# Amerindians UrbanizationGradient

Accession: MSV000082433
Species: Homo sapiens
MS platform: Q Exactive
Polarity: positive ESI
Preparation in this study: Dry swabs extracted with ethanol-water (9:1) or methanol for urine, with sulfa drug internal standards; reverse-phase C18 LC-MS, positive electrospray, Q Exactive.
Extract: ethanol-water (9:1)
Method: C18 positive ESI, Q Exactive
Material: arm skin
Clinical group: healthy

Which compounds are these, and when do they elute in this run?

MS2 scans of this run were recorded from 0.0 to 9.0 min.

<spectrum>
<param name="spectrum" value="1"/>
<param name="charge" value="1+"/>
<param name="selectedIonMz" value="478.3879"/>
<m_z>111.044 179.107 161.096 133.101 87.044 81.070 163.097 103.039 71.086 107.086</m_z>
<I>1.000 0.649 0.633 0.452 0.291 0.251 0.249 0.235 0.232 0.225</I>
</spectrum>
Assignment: C29H52NO4+; most likely C29H48O4 as [M+NH4]+. No structure assigned. tR 6.10 min.
Assigned peaks: 179.107: C11H15O2+; 163.097: C7H15O4+; 161.096: C11H13O+; 111.044: C6H7O2+; 107.086: C8H11+; 103.039: C4H7O3+; 87.044: C4H7O2+; 81.070: C6H9+; 71.086: C5H11+

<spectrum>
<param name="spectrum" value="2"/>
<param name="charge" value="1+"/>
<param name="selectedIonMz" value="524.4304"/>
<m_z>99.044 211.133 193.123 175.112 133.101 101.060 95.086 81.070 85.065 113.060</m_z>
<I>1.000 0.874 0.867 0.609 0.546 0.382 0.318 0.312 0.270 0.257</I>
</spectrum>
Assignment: Ion formula probably C31H58NO5+. tR 6.19 min.
Assigned peaks: 211.133: C12H19O3+; 193.123: C12H17O2+; 175.112: C12H15O+; 113.060: C6H9O2+; 101.060: C5H9O2+; 99.044: C5H7O2+; 95.086: C7H11+; 85.065: C5H9O+; 81.070: C6H9+

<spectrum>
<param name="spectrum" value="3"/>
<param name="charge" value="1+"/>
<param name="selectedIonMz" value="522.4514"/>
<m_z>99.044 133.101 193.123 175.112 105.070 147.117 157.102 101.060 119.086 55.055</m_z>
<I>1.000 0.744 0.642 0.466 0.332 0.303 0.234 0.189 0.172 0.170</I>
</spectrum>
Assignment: Ion formula probably C32H60NO4+. This ion alone may not settle the call. tR 6.94 min.
Assigned peaks: 193.123: C12H17O2+; 175.112: C12H15O+; 157.102: C12H13+; 147.117: C11H15+; 119.086: C9H11+; 105.070: C8H9+; 101.060: C5H9O2+; 99.044: C5H7O2+; 55.055: C4H7+

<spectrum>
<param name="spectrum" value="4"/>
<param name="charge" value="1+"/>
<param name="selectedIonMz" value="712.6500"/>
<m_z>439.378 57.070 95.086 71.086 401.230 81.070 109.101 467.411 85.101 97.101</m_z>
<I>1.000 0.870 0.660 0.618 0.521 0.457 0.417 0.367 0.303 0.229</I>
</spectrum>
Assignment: C43H86NO6+; most likely C43H82O6 as [M+NH4]+. No structure assigned. tR 7.65 min.
Assigned peaks: 467.411: C29H55O4+; 439.378: C27H51O4+; 109.101: C8H13+; 97.101: C7H13+; 95.086: C7H11+; 85.101: C6H13+; 81.070: C6H9+; 71.086: C5H11+; 57.070: C4H9+

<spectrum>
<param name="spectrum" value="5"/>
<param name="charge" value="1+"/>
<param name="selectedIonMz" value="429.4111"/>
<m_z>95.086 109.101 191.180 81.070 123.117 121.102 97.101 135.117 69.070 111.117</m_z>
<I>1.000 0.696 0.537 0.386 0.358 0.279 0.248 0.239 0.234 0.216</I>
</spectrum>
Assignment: C30H53O+; most likely C30H52O as [M+H]+. No structure assigned. tR 6.62 min.
Assigned peaks: 191.180: C14H23+; 135.117: C10H15+; 123.117: C9H15+; 111.117: C8H15+; 109.101: C8H13+; 97.101: C7H13+; 95.086: C7H11+; 81.070: C6H9+; 69.070: C5H9+
Possible structures for C30H52O [M+H]+ (probability): Diplopterol, CC(C)(O)C1CCC2(C)C1CCC1(C)C2CCC2C3(C)CCCC(C)(C)C3CCC21C: 0.11; Ambrein, C=C1CCCC(C)(C)C1CCC(C)=CCCC1C(C)(O)CCC2C(C)(C)CCCC21C: 0.05; moretan-29-ol, CC(CO)C1CCC2(C)C1CCC1(C)C2CCC2C3(C)CCCC(C)(C)C3CCC21C: 0.05; none of these: 0.79

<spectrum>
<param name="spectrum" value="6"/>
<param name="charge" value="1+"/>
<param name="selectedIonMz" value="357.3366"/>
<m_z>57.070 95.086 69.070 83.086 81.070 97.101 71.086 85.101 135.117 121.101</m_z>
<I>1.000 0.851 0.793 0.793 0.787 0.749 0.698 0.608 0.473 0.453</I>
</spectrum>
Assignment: C22H45O3+; most likely C22H44O3 as [M+H]+. No structure assigned. tR 5.82 min.
Assigned peaks: 135.117: C10H15+; 97.101: C7H13+; 95.086: C7H11+; 85.101: C6H13+; 83.086: C6H11+; 81.070: C6H9+; 71.086: C5H11+; 69.070: C5H9+; 57.070: C4H9+

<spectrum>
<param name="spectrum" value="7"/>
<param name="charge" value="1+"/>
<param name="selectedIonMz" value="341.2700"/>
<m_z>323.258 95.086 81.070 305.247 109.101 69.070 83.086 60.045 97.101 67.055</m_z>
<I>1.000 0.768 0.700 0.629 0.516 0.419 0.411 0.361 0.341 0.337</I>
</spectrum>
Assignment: Composition C20H37O4+; not identified further. tR 5.28 min.
Assigned peaks: 323.258: C20H35O3+ (loss of H2O); 305.247: C20H33O2+ (loss of 2 H2O); 109.101: C8H13+; 97.101: C7H13+; 95.086: C7H11+; 83.086: C6H11+; 81.070: C6H9+; 69.070: C5H9+; 67.055: C5H7+

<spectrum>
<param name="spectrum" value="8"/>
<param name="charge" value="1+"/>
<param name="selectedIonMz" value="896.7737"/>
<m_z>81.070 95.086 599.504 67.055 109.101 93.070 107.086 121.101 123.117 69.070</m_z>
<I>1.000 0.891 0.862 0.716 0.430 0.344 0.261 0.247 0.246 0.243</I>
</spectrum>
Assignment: Level 3: TG 54:6 | C57H98O6 | [M+NH4]+. tR 6.36 min.
Assigned peaks: 599.504: C39H67O4+; 123.117: C9H15+; 109.101: C8H13+; 107.086: C8H11+; 95.086: C7H11+; 93.070: C7H9+; 81.070: C6H9+; 69.070: C5H9+; 67.055: C5H7+

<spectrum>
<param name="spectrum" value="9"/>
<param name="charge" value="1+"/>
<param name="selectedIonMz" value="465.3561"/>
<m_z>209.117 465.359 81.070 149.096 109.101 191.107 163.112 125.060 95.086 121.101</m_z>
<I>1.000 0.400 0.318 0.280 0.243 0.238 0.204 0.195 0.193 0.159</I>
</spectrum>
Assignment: Ion formula probably C28H49O5+. May be an in-source fragment. tR 5.91 min.
Assigned peaks: 465.359: C28H49O5+ (precursor); 209.117: C12H17O3+; 191.107: C12H15O2+; 163.112: C11H15O+; 149.096: C10H13O+; 125.060: C7H9O2+; 109.101: C8H13+; 95.086: C7H11+; 81.070: C6H9+
